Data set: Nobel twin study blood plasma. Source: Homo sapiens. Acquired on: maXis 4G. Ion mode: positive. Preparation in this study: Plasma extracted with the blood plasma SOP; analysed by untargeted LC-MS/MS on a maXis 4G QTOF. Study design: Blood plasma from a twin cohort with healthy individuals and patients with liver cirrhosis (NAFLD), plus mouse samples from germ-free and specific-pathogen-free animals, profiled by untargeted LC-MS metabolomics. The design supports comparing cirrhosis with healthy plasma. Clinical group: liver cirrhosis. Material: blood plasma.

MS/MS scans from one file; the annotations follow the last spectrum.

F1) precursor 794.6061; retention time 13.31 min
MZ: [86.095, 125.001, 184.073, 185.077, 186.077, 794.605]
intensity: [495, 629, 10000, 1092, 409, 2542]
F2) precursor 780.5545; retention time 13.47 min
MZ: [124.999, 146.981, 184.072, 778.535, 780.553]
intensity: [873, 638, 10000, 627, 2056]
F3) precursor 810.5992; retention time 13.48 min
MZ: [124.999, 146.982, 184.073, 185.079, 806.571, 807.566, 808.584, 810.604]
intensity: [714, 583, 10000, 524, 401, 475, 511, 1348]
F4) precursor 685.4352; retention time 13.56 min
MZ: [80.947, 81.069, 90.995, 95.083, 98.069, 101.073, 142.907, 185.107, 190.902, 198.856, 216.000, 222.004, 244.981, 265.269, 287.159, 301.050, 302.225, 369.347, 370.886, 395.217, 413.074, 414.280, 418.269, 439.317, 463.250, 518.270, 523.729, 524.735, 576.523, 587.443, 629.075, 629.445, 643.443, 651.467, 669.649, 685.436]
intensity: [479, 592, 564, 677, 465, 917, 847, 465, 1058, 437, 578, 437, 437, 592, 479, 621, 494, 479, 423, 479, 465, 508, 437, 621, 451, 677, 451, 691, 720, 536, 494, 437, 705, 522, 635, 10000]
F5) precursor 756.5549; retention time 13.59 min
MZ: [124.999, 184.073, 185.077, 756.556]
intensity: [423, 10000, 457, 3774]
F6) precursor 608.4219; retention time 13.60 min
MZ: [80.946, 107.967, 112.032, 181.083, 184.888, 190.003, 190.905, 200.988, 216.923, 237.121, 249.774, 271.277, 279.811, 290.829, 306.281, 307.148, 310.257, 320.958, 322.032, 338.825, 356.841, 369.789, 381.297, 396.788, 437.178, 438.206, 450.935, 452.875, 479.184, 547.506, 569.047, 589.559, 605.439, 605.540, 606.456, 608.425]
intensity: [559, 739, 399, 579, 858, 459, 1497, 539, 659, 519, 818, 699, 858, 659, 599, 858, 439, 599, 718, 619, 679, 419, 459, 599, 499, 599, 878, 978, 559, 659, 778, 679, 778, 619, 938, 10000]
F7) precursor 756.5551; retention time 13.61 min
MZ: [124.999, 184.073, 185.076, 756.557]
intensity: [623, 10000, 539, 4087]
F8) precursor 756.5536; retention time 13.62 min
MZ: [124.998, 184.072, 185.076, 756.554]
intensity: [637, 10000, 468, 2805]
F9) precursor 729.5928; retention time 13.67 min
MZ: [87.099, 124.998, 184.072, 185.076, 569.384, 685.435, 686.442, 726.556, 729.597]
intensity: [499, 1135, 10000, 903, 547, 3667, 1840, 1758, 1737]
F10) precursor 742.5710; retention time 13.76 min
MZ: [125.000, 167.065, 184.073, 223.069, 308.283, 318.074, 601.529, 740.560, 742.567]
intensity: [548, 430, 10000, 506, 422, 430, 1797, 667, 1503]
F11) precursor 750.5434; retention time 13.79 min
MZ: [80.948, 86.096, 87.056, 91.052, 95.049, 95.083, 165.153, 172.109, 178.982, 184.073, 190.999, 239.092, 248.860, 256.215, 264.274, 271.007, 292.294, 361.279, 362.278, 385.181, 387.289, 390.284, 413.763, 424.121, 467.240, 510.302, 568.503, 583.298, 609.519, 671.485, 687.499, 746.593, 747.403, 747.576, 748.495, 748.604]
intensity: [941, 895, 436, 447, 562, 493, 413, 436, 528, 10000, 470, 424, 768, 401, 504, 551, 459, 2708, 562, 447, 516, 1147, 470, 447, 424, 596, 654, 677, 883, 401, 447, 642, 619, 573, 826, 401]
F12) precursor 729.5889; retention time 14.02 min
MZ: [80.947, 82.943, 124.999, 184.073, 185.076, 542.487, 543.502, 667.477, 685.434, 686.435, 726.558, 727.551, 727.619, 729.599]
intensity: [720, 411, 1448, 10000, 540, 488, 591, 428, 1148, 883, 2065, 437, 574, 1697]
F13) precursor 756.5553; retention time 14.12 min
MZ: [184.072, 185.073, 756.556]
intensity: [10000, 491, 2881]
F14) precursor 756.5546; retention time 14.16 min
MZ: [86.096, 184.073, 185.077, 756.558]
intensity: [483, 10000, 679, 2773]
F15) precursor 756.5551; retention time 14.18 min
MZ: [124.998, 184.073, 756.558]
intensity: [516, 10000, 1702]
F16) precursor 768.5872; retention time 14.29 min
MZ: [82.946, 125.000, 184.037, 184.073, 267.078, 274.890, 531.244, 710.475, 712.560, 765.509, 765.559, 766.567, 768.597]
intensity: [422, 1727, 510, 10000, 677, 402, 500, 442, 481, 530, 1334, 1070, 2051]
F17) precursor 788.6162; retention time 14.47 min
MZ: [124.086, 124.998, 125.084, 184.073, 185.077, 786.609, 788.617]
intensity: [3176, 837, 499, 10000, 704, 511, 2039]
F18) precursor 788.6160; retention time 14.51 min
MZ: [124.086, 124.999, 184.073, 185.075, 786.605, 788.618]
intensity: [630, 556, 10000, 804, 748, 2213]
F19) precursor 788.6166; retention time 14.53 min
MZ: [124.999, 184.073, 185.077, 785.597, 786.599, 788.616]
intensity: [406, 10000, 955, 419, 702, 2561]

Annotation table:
F1 (794.6061): Lipid: PC O-38:5 (C46H84NO7P, [M+H]+).
Peak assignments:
794.605: C46H85NO7P+ precursor
184.073: C5H15NO4P+
86.095: C5H12N+
F2 (780.5545): C44H79NO8P+; most likely C44H78NO8P as [M+H]+. No structure assigned. Likely class: Glycerophospholipids.
Peak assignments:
780.553: C44H79NO8P+ precursor
184.072: C5H15NO4P+
124.999: C2H6O4P+
F3 (810.5992): C46H85NO8P+; most likely C46H84NO8P as [M+H]+. No structure assigned. Likely class: Glycerophospholipids.
Peak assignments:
810.604: C46H85NO8P+ precursor
184.073: C5H15NO4P+
124.999: C2H6O4P+
F4 (685.4352): Unassigned.
F5 (756.5549): Level 3: PC 34:3 | C42H78NO8P | [M+H]+.
Peak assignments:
756.556: C42H79NO8P+ precursor
184.073: C5H15NO4P+
124.999: C2H6O4P+
F6 (608.4219): Unassigned.
F7 (756.5551): Level 3: PC 34:3 | C42H78NO8P | [M+H]+. Sum composition; the individual chains are not resolved.
Peak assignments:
756.557: C42H79NO8P+ precursor
184.073: C5H15NO4P+
124.999: C2H6O4P+
F8 (756.5536): Fragments are those of a phosphatidylcholine. Mass fits PC 34:3, C42H78NO8P, as [M+H]+.
Peak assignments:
756.554: C42H79NO8P+ precursor
184.072: C5H15NO4P+
F9 (729.5928): SM 36:2;O2, C41H81N2O6P, [M+H]+; sphingomyelin by its class-specific fragments.
Peak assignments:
184.072: C5H15NO4P+
F10 (742.5710): ether phosphatidylcholine; PC O-34:3; C42H80NO7P; [M+H]+.
Peak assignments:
601.529: C36H74O4P+ (loss of C6H7NO3)
184.073: C5H15NO4P+
125.000: C2H6O4P+
F11 (750.5434): Ion formula probably C43H77NO7P+. Likely class: Glycerophospholipids.
Peak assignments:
387.289: C25H39O3+
184.073: C5H15NO4P+
95.049: C6H7O+
86.096: C5H12N+
F12 (729.5889): Level 3: SM 36:2;O2 | C41H81N2O6P | [M+H]+.
Peak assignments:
184.073: C5H15NO4P+
124.999: C2H6O4P+
F13 (756.5553): PC 34:3, C42H78NO8P, [M+H]+; phosphatidylcholine by its class-specific fragments.
Peak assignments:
756.556: C42H79NO8P+ precursor
184.072: C5H15NO4P+
F14 (756.5546): phosphatidylcholine; PC 34:3; C42H78NO8P; [M+H]+.
Peak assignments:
756.558: C42H79NO8P+ precursor
184.073: C5H15NO4P+
86.096: C5H12N+
F15 (756.5551): Lipid: PC 34:3 (C42H78NO8P, [M+H]+).
Peak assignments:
756.558: C42H79NO8P+ precursor
184.073: C5H15NO4P+
F16 (768.5872): Lipid: PC O-36:4 (C44H82NO7P, [M+H]+). Sum composition; the individual chains are not resolved.
Peak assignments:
712.560: C41H79NO6P+ (loss of C3H4O)
184.073: C5H15NO4P+
184.037: C4H11NO5P+
125.000: C2H6O4P+
F17 (788.6162): PC 36:1, C44H86NO8P, [M+H]+; phosphatidylcholine by its class-specific fragments.
Peak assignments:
788.617: C44H87NO8P+ precursor
184.073: C5H15NO4P+
124.998: C2H6O4P+
F18 (788.6160): phosphatidylcholine; PC 36:1; C44H86NO8P; [M+H]+.
Peak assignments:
788.618: C44H87NO8P+ precursor
184.073: C5H15NO4P+
124.999: C2H6O4P+
F19 (788.6166): C44H87NO8P+; most likely C44H86NO8P as [M+H]+. No structure assigned. Likely class: Glycerophospholipids.
Peak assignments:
788.616: C44H87NO8P+ precursor
184.073: C5H15NO4P+
124.999: C2H6O4P+
